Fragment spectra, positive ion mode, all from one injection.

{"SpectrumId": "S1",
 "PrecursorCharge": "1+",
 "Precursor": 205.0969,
 "peakList": [[118.065, 47, "C8H8N+ (*c1c[nH]c2ccccc12)"], [119.068, 5], [130.065, 7, "C9H8N+ indolylmethyl (quinolinium)"], [132.080, 10, "C9H10N+ (*Cc1c[nH]c2ccccc12)"], [142.064, 6, "C10H8N+ (loss of CH5NO2)"], [143.072, 11], [144.081, 30, "C10H10N+ (loss of CH3NO2)"], [145.083, 7], [146.060, 100, "C9H8NO+ (loss of C2H5NO)"], [147.063, 13], [159.091, 13, "C10H11N2+ tryptophan immonium"], [170.059, 16, "C11H8NO+ (loss of H2O + NH3)"], [188.070, 49, "C11H10NO2+ (loss of NH3)"], [189.073, 9]]}
Assignment: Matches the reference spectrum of Tryptophan. Formula C11H12N2O2, ion [M+H]+, structure [nH]1cc(CC(N)C(=O)O)c2ccccc12. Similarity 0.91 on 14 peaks. It comes off at 1.1 min.

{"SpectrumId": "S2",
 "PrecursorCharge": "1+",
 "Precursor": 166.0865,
 "peakList": [[103.054, 27, "C8H7+ (loss of CH5NO2)"], [104.058, 3], [107.049, 3, "C7H7O+ (loss of C2H5NO)"], [120.081, 100, "C8H10N+ (loss of CH2O2)"], [121.084, 11]]}
Assignment: [M+H]+, C9H11NO2, NC(Cc1ccccc1)C(=O)O, Phenylalanine [level 2]. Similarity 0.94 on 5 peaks. It comes off at 0.6 min.

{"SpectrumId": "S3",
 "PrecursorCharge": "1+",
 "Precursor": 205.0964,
 "peakList": [[117.060, 6], [118.065, 48, "C8H8N+ (*c1c[nH]c2ccccc12)"], [119.068, 8], [130.065, 7, "C9H8N+ indolylmethyl (quinolinium)"], [132.079, 16], [142.066, 8, "C10H8N+ (loss of CH5NO2)"], [143.071, 15], [144.080, 28, "C10H10N+ (loss of CH3NO2)"], [146.060, 100, "C9H8NO+ (loss of C2H5NO)"], [147.063, 11], [159.091, 16, "C10H11N2+ tryptophan immonium"], [170.058, 15], [188.070, 36, "C11H10NO2+ (loss of NH3)"], [189.073, 11]]}
Assignment: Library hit: Tryptophan; C11H12N2O2; [M+H]+; NC(Cc1c[nH]c2ccccc12)C(=O)O. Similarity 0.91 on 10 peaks. It comes off at 0.8 min.

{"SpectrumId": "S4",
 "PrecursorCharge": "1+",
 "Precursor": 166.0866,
 "peakList": [[103.055, 31, "C8H7+ (loss of CH5NO2)"], [104.058, 3], [107.049, 2, "C7H7O+ (loss of C2H5NO)"], [120.081, 100, "C8H10N+ (loss of CH2O2)"], [121.084, 14]]}
Assignment: Putatively Phenylalanine (C9H11NO2, [M+H]+): NC(Cc1ccccc1)C(=O)O. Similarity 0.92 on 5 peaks. It comes off at 0.5 min.

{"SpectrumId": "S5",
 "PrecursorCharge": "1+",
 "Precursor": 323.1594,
 "peakList": [[117.033, 5, "C8H5O+"], [130.086, 6, "C6H12NO2+ (loss of C10H11NO3)"], [145.028, 57, "C9H5O2+ (loss of C7H18N2O3)"], [146.032, 12], [149.060, 7, "C9H9O2+ (loss of C7H14N2O3)"], [177.055, 100, "C10H9O3+ (loss of C6H14N2O2)"], [178.058, 6]]}
Assignment: Likely formula C16H22N2O5 ([M+H]+, ion C16H23N2O5+). It comes off at 1.6 min.
Chance of each structure for C16H22N2O5 [M+H]+: 0.12 Feruloyl lysine, COc1cc(C=CC(=O)NCCCCC(N)C(=O)O)ccc1O (in silico); 0.03 COc1cc(C=CC(=O)NC(CCCCN)C(=O)O)ccc1O (in silico); 0.85 not listed

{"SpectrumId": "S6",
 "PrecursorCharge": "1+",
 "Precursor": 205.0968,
 "peakList": [[117.068, 5], [118.065, 37, "C8H8N+ (*c1c[nH]c2ccccc12)"], [130.065, 4, "C9H8N+ indolylmethyl (quinolinium)"], [132.080, 12, "C9H10N+ (*Cc1c[nH]c2ccccc12)"], [133.084, 4], [142.064, 6, "C10H8N+ (loss of CH5NO2)"], [143.072, 18, "C10H9N+•"], [144.082, 17], [146.060, 100, "C9H8NO+ (loss of C2H5NO)"], [147.062, 15], [159.092, 16, "C10H11N2+ tryptophan immonium"], [170.061, 17], [188.070, 62, "C11H10NO2+ (loss of NH3)"], [189.072, 5]]}
Assignment: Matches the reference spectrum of Tryptophan. Formula C11H12N2O2, ion [M+H]+, structure NC(Cc1c[nH]c2ccccc12)C(=O)O. Isomers are not excluded. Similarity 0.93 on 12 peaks. It comes off at 0.6 min.

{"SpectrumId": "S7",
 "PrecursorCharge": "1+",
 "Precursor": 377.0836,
 "peakList": [[163.039, 20, "C9H7O3+"], [164.041, 6], [179.033, 5, "C9H7O4+ (loss of C7H11NaO5)"], [215.052, 15, "C7H12NaO6+ (loss of C9H6O3)"], [359.074, 10, "C16H16NaO8+ (loss of H2O)"], [377.082, 100, "C16H18NaO9+ precursor"]]}
Assignment: [M+Na]+ of C16H18O9: Chlorogenic Acid, O=C(C=Cc1ccc(O)c(O)c1)OC1CC(O)(C(=O)O)CC(O)C1O, or an isomer much like it. It comes off at 2.1 min.
Chance of each structure for C16H18O9 [M+Na]+: 0.47 Chlorogenic Acid, O=C(C=Cc1ccc(O)c(O)c1)OC1CC(O)(C(=O)O)CC(O)C1O; 0.08 Cryptochlorogenic acid, O=C(C=Cc1ccc(O)c(O)c1)OC1C(O)CC(O)(C(=O)O)CC1O; 0.07 1-Caffeoylquinic acid, O=C(C=Cc1ccc(O)c(O)c1)OC1(C(=O)O)CC(O)C(O)C(O)C1; 0.04 O=C(C=Cc1ccc(O)c(O)c1)OC(=O)C1(O)CC(O)C(O)C(O)C1; 0.04 O=C(C=Cc1cccc(O)c1O)OC1C(O)CC(O)(C(=O)O)CC1O; 0.30 not listed

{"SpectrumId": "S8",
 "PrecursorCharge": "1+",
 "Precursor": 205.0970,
 "peakList": [[115.055, 5, "C9H7+ (loss of C2H6N2O2)"], [118.065, 32, "C8H8N+ (*c1c[nH]c2ccccc12)"], [130.065, 6, "C9H8N+ indolylmethyl (quinolinium)"], [132.081, 13, "C9H10N+ (*Cc1c[nH]c2ccccc12)"], [142.065, 10, "C10H8N+ (loss of CH5NO2)"], [143.071, 11], [144.080, 28, "C10H10N+ (loss of CH3NO2)"], [145.083, 4], [146.060, 100, "C9H8NO+ (loss of C2H5NO)"], [147.062, 12], [159.091, 18, "C10H11N2+ tryptophan immonium"], [170.059, 16, "C11H8NO+ (loss of H2O + NH3)"], [188.070, 65, "C11H10NO2+ (loss of NH3)"], [189.073, 9]]}
Assignment: C11H12N2O2, seen as [M+H]+. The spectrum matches Tryptophan, [nH]1cc(CC(N)C(=O)O)c2ccccc12 (MSI level 2). A positional isomer or stereoisomer could give the same spectrum. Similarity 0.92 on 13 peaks. It comes off at 1.1 min.

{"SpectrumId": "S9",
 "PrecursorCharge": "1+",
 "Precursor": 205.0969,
 "peakList": [[115.054, 10, "C9H7+ (loss of C2H6N2O2)"], [118.065, 34, "C8H8N+ (*c1c[nH]c2ccccc12)"], [119.068, 8], [132.081, 22, "C9H10N+ (*Cc1c[nH]c2ccccc12)"], [142.064, 10], [143.073, 13, "C10H9N+•"], [144.080, 36, "C10H10N+ (loss of CH3NO2)"], [146.059, 100, "C9H8NO+ (loss of C2H5NO)"], [147.063, 18], [159.091, 33, "C10H11N2+ tryptophan immonium"], [170.059, 19, "C11H8NO+ (loss of H2O + NH3)"], [171.065, 8], [188.070, 46, "C11H10NO2+ (loss of NH3)"], [189.071, 9]]}
Assignment: Neutral formula C11H12N2O2 ([M+H]+); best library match Tryptophan, SMILES NC(Cc1c[nH]c2ccccc12)C(=O)O. Stereochemistry is not determined. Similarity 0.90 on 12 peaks. It comes off at 0.6 min.

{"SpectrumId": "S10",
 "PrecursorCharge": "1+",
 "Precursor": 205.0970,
 "peakList": [[115.057, 5], [118.065, 39, "C8H8N+ (*c1c[nH]c2ccccc12)"], [130.065, 4, "C9H8N+ indolylmethyl (quinolinium)"], [132.081, 12, "C9H10N+ (*Cc1c[nH]c2ccccc12)"], [142.065, 15, "C10H8N+ (loss of CH5NO2)"], [143.075, 8], [144.080, 32, "C10H10N+ (loss of CH3NO2)"], [145.084, 7], [146.061, 100, "C9H8NO+ (loss of C2H5NO)"], [159.093, 19], [170.061, 11], [188.070, 55, "C11H10NO2+ (loss of NH3)"], [189.076, 4]]}
Assignment: Putatively Tryptophan (C11H12N2O2, [M+H]+): NC(Cc1c[nH]c2ccccc12)C(=O)O A positional isomer or stereoisomer could give the same spectrum. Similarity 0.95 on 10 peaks. It comes off at 0.5 min.

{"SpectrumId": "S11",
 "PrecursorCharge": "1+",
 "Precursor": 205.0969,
 "peakList": [[115.055, 6], [118.065, 48, "C8H8N+ (*c1c[nH]c2ccccc12)"], [130.064, 6, "C9H8N+ indolylmethyl (quinolinium)"], [132.080, 22, "C9H10N+ (*Cc1c[nH]c2ccccc12)"], [142.065, 13, "C10H8N+ (loss of CH5NO2)"], [143.072, 12, "C10H9N+•"], [144.081, 45, "C10H10N+ (loss of CH3NO2)"], [145.083, 8], [146.060, 100, "C9H8NO+ (loss of C2H5NO)"], [147.062, 13], [159.090, 13], [170.059, 20, "C11H8NO+ (loss of H2O + NH3)"], [188.070, 45, "C11H10NO2+ (loss of NH3)"], [189.073, 7]]}
Assignment: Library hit: Tryptophan; C11H12N2O2; [M+H]+; NC(Cc1c[nH]c2ccccc12)C(=O)O. Isomers are not excluded. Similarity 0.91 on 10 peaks. It comes off at 0.7 min.

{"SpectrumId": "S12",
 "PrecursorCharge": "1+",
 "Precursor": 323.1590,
 "peakList": [[117.033, 6, "C8H5O+"], [130.087, 3], [134.037, 4], [145.029, 46, "C9H5O2+ (loss of C7H18N2O3)"], [146.031, 6], [147.109, 5], [149.060, 5, "C9H9O2+ (loss of C7H14N2O3)"], [177.054, 100, "C10H9O3+ (loss of C6H14N2O2)"], [178.056, 18]]}
Assignment: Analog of Feruloylputrescine (COc1cc(C=CC(=O)NCCCCN)ccc1O); mass difference +58.0055, +C2H2O2. So [M+H]+ of C16H22N2O5. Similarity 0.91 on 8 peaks. It comes off at 1.6 min.

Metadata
Sample origin: Solanum lycopersicum
Instrument: maXis
Sample: material: stem; method: maXis QTOF, C18, positive mode
Dataset: 3D Nightshade MaXis
Tags: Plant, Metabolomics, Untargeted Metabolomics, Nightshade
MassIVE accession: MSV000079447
